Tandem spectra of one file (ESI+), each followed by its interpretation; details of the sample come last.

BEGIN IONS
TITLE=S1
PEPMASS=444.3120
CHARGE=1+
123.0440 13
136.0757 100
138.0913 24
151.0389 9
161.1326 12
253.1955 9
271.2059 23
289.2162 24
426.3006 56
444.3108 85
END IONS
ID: Composition C27H42NO4+; not identified further. Estimated probability 0.99. Elutes at 3.7 min.
Fragment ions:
  123.0440 C7H7O2+
  136.0757 C8H10NO+
  138.0913 C8H12NO+
  151.0389 C8H7O3+
  161.1326 C12H17+
  253.1955 C19H25+
  271.2059 C19H27O+
  289.2162 C19H29O2+
  426.3006 C27H40NO3+ loss of H2O
  444.3108 precursor

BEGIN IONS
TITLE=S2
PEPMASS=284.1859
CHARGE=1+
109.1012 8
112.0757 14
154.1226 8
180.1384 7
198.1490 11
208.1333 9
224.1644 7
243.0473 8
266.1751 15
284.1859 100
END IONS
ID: Composition C15H26NO4+; not identified further. Estimated probability 1.00. Elutes at 3.8 min.
Fragment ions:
  109.1012 C8H13+
  112.0757 C6H10NO+
  154.1226 C9H16NO+
  180.1384 C11H18NO+
  198.1490 C11H20NO2+ loss of C4H6O2
  208.1333 C12H18NO2+ loss of C3H8O2
  224.1644 C13H22NO2+ loss of C2H4O2
  266.1751 C15H24NO3+ loss of H2O
  284.1859 precursor

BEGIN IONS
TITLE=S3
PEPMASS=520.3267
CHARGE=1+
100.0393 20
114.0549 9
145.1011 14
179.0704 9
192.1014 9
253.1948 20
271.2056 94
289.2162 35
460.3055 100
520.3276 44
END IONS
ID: Likely formula C29H45NO7 ([M+H]+, ion C29H46NO7+). Estimated probability 0.82. Elutes at 3.8 min.
Fragment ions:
  100.0393 C4H6NO2+
  114.0549 C5H8NO2+
  179.0704 C10H11O3+
  192.1014 C11H14NO2+
  253.1948 C19H25+
  271.2056 C19H27O+
  289.2162 C19H29O2+
  460.3055 C27H42NO5+ loss of C2H4O2
  520.3276 precursor

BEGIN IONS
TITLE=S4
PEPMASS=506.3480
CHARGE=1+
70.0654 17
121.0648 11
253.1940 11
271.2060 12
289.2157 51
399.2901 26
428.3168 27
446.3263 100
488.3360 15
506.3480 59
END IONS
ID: Composition C29H48NO6+; not identified further. Likely class: Steroids and steroid derivatives. Estimated probability 0.97. Elutes at 3.8 min.
Fragment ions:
  70.0654 C4H8N+
  121.0648 C8H9O+
  253.1940 C19H25+
  271.2060 C19H27O+
  289.2157 C19H29O2+
  399.2901 C26H39O3+
  428.3168 C27H42NO3+ loss of C2H6O3
  446.3263 C27H44NO4+ loss of C2H4O2
  488.3360 C29H46NO5+ loss of H2O
  506.3480 precursor

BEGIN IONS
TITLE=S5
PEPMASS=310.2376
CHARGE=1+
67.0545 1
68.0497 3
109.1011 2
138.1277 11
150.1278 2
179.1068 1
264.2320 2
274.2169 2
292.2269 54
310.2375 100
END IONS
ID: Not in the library, but it fragments like FA 18:3;O2 offset by -0.9840 = +HN -O. 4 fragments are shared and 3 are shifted. So [M+H]+ of C18H31NO3. The link is tentative. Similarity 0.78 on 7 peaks. Elutes at 3.8 min.
Fragment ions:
  109.1011 C8H13+
  150.1278 C10H16N+
  264.2320 C17H30NO+ loss of CH2O2
  274.2169 C18H28NO+ loss of 2 H2O
  292.2269 C18H30NO2+ loss of H2O
  310.2375 precursor

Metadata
Source given for the study: environmental samples
Mass spectrometer: Q Exactive
This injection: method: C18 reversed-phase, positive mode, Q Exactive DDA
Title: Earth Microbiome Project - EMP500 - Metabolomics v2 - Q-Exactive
